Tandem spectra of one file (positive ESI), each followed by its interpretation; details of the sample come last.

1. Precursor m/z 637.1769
55.0127 4
69.0342 10 C4H5O+
129.0546 14 C6H9O3+
189.0759 13 C8H13O5+
218.0367 7
250.9349 5
287.0548 100 C15H11O6+
490.6849 5
572.1593 5
Result: Ion C29H33O16+, likely [M+H]+ of C29H32O16; structure open. Elutes at 5.1 min.

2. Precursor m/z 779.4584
85.0289 12 C4H5O2+
91.0395 9 C3H7O3+
95.0859 12 C7H11+
109.1015 22 C8H13+
133.1012 11 C10H13+
135.1168 14 C10H15+
141.0182 50 C6H5O4+
145.0496 12 C6H9O4+
159.0288 12 C6H7O5+
163.0600 22 C6H11O5+
189.1636 9 C14H21+
203.1794 22 C15H23+
217.1950 10 C16H25+
229.1950 19 C17H25+
257.2264 9 C19H29+
365.3201 10 C27H41+
405.3513 35 C30H45+
423.3619 100 C30H47O+
Result: The ion is C42H67O13+. Class: Prenol lipids. Elutes at 5.1 min.

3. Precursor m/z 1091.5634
85.0289 25 C4H5O2+
97.0288 20 C5H5O2+
109.1014 11 C8H13+
115.0392 13 C5H7O3+
127.0390 17 C6H7O3+
133.0495 22 C5H9O4+
141.0182 29 C6H5O4+
145.0495 32 C6H9O4+
163.0600 18 C6H11O5+
177.1637 10 C13H21+
189.1637 11 C14H21+
201.1636 12 C15H21+
203.1793 17 C15H23+
217.1948 16 C16H25+
405.3513 28 C30H45+
423.3618 100 C30H47O+
441.3727 21 C30H49O2+
599.3942 12
Result: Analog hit: a known compound | CC1(C)CCC2(COC3OC(CO)C(O)C(O)C3O)C(O)CC3(C)C(=CCC4C5(C)CCC(OC6OC(COC7OC(COC8OCC(O)C(O)C8O)C(O)C(O)C7O)C(O)C(O)C6O)C(C)(C)C5CCC43C)C2C1 | [M+H]+ | delta +13.9793 | +O -H2. Ion C53H87O23+, neutral C53H86O23. Treat the relationship as a lead only. Elutes at 5.1 min.

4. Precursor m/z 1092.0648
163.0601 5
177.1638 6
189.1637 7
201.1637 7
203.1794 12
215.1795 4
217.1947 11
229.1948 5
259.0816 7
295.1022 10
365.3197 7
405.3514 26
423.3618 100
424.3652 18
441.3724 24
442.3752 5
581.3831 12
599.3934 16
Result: No annotation. Elutes at 5.2 min.

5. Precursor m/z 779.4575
85.0289 14 C4H5O2+
95.0861 12 C7H11+
109.1017 21 C8H13+
133.1010 9 C10H13+
135.1169 13 C10H15+
141.0183 42 C6H5O4+
145.0496 15 C6H9O4+
159.0287 13 C6H7O5+
177.1638 11 C13H21+
189.1638 14 C14H21+
203.1791 21 C15H23+
215.1796 8 C16H23+
217.1951 11 C16H25+
229.1950 24 C17H25+
257.2260 12 C19H29+
405.3512 34 C30H45+
423.3619 100 C30H47O+
581.3850 9 C36H53O6+
Result: The ion is C42H67O13+. Elutes at 5.2 min.

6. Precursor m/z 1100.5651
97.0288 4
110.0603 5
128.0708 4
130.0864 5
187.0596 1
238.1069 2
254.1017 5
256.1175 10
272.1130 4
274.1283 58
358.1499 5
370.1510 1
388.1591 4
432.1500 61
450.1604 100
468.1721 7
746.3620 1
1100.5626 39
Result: No annotation. Elutes at 5.2 min.

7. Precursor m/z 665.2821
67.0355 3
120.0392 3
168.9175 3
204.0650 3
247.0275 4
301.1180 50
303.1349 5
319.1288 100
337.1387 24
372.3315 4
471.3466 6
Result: Unknown. Elutes at 5.2 min.

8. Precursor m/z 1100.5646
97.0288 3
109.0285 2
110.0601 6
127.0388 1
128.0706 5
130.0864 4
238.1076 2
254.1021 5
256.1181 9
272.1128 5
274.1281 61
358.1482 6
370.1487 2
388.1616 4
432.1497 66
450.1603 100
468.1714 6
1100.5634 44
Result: Unassigned. Elutes at 5.2 min.

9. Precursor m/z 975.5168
85.0289 14 C4H5O2+
111.0805 14 C7H11O+
127.0391 9 C6H7O3+
141.0181 27 C6H5O4+
145.0496 13 C6H9O4+
161.1328 10 C12H17+
163.0599 13 C6H11O5+
175.1478 11 C13H19+
189.1631 12 C14H21+
201.1630 11
207.1742 13 C14H23O+
215.1790 11 C16H23+
219.1738 11 C15H23O+
363.3060 10 C27H39+
381.3148 36 C27H41O+
421.3461 74 C30H45O+
439.3569 100 C30H47O2+
457.3681 10 C30H49O3+
Result: Ion C48H79O20+, likely [M+H]+ of C48H78O20; structure open. Elutes at 5.2 min.

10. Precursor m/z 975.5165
85.0290 17 C4H5O2+
109.1014 10 C8H13+
111.0808 15 C7H11O+
141.0181 24 C6H5O4+
145.0498 12 C6H9O4+
149.1325 10
161.1327 13 C12H17+
163.0600 9 C6H11O5+
175.1480 11 C13H19+
189.1640 11 C14H21+
201.1645 11 C15H21+
207.1738 13 C14H23O+
219.1747 10 C15H23O+
233.1895 10 C16H25O+
381.3152 33 C27H41O+
421.3464 74 C30H45O+
439.3571 100 C30H47O2+
457.3662 16
Result: Ion C48H79O20+, likely [M+H]+ of C48H78O20; structure open. Elutes at 5.2 min.

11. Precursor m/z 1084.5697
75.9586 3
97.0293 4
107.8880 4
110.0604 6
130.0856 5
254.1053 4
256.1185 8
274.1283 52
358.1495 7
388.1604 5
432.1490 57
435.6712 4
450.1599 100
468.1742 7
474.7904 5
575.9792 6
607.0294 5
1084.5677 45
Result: Unassigned. Elutes at 5.2 min.

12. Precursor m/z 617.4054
85.0289 6 C4H5O2+
95.0861 6 C7H11+
109.1015 7 C8H13+
133.1012 5 C10H13+
135.1170 5 C10H15+
149.1326 4
161.1326 5 C12H17+
175.1479 7 C13H19+
187.1482 4 C14H19+
189.1640 7 C14H21+
203.1795 11 C15H23+
231.1741 8 C16H23O+
419.3309 8 C30H43O+
437.3414 28 C30H45O2+
455.3522 55 C30H47O3+
587.3901 4
599.3932 23 C36H55O7+ (H2O lost)
617.4048 100 C36H57O8+ precursor
Result: The ion is C36H57O8+. Elutes at 5.3 min.

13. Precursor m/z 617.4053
95.0858 8 C7H11+
109.1014 7 C8H13+
121.1013 6 C9H13+
133.1006 4 C10H13+
135.1164 6 C10H15+
145.0492 4 C6H9O4+
147.1167 5 C11H15+
161.1320 4 C12H17+
189.1633 8 C14H21+
203.1793 12 C15H23+
231.1744 8 C16H23O+
407.3278 4
423.3615 9 C30H47O+
437.3416 23 C30H45O2+
455.3513 41 C30H47O3+
587.3964 5 C35H55O7+ (CH2O lost)
599.3931 21 C36H55O7+ (H2O lost)
617.4036 100 C36H57O8+ precursor
Result: The ion is C36H57O8+. Elutes at 5.3 min.

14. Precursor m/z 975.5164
85.0289 11 C4H5O2+
95.0860 11 C7H11+
109.1016 11 C8H13+
141.0185 21 C6H5O4+
145.0496 14 C6H9O4+
177.1636 15 C13H21+
187.1482 11 C14H19+
189.1638 12 C14H21+
201.1643 19 C15H21+
203.1786 18
205.1585 12 C14H21O+
215.1794 12 C16H23+
217.1948 14 C16H25+
403.3354 21 C30H43+
421.3463 100 C30H45O+
439.3573 43 C30H47O2+
615.3885 12 C36H55O8+
619.4221 11 C36H59O8+
Result: Ion C48H79O20+, likely [M+H]+ of C48H78O20; structure open. Elutes at 5.3 min.

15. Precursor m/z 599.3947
95.0858 35 C7H11+
109.1018 44 C8H13+
119.0860 18 C9H11+
121.1013 20 C9H13+
133.1010 26 C10H13+
147.1168 33 C11H15+
149.1326 22
161.1325 25 C12H17+
175.1480 23 C13H19+
177.1638 30 C13H21+
189.1633 46 C14H21+
201.1641 37 C15H21+
203.1795 100 C15H23+
215.1797 23 C16H23+
217.1952 60 C16H25+
405.3510 31 C30H45+
423.3607 29
599.3978 65 C36H55O7+ precursor
Result: The ion is C36H55O7+. Elutes at 5.3 min.

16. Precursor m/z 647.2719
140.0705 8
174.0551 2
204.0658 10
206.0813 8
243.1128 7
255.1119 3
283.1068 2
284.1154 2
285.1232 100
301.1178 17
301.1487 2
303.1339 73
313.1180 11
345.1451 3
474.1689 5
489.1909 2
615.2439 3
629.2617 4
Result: Unassigned. Elutes at 5.4 min.

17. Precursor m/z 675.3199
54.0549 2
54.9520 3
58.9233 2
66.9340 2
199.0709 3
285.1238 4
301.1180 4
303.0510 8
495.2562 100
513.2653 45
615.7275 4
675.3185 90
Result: Unassigned. Elutes at 5.4 min.

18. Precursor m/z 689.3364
57.0342 6 C3H5O+
117.0701 6 C9H9+
131.0712 5 C6H11O3+
145.1013 8 C11H13+
147.0805 12 C10H11O+
157.1014 7 C12H13+
189.1279 5 C13H17O+
199.1467 6
201.1276 7 C14H17O+
217.1586 17 C15H21O+
255.1751 8 C18H23O+
273.1847 29 C18H25O2+
291.1950 6 C18H27O3+
293.1745 5 C17H25O4+
336.2022 5
347.1784 5
347.2213 100 C21H31O4+
365.2319 9 C21H33O5+
Result: The ion is C33H53O15+. Elutes at 5.4 min.

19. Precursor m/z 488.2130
69.0342 3 C4H5O+
73.0291 2 C3H5O2+
81.0341 2 C5H5O+
85.0289 41 C4H5O2+
97.0289 16 C5H5O2+
99.0444 6 C5H7O2+
103.0393 47 C4H7O3+
109.0288 11 C6H5O2+
115.0393 2 C5H7O3+
127.0391 100 C6H7O3+
145.0495 78 C6H9O4+
163.0601 31 C6H11O5+
169.0497 2
187.0603 7
205.0707 3
271.0809 12 C12H15O7+
289.0915 6 C12H17O8+
307.1015 2
Result: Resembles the [M+NH4]+ spectrum of 2-(hydroxymethyl)-6-[[3,4,5-trihydroxy-6-(4-prop-2-enylphenoxy)oxan-2-yl]methoxy]oxane-3,4,5-triol (C=CCc1ccc(OC2OC(COC3OC(CO)C(O)C(O)C3O)C(O)C(O)C2O)cc1, m/z 476.2126); the precursor differs by +C. Ion C22H34NO11+, neutral C22H30O11. The formula is firmer than the structure. Elutes at 5.4 min.

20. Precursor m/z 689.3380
57.0343 10 C3H5O+
109.0652 12 C7H9O+
117.0701 7 C9H9+
119.0855 9 C9H11+
131.0704 11 C6H11O3+
131.0855 7 C10H11+
145.1009 12 C11H13+
147.0803 18 C10H11O+
157.1011 15 C12H13+
199.1478 9 C15H19+
201.1276 13 C14H17O+
217.1585 22 C15H21O+
237.1639 8 C18H21+
255.1736 21
273.1846 65 C18H25O2+
293.1750 8 C17H25O4+
347.2215 100 C21H31O4+
365.2325 60 C21H33O5+
Result: The ion is C33H53O15+. Elutes at 5.5 min.

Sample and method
Sample origin: Galega officinalis
Acquired on: Orbitrap Fusion
This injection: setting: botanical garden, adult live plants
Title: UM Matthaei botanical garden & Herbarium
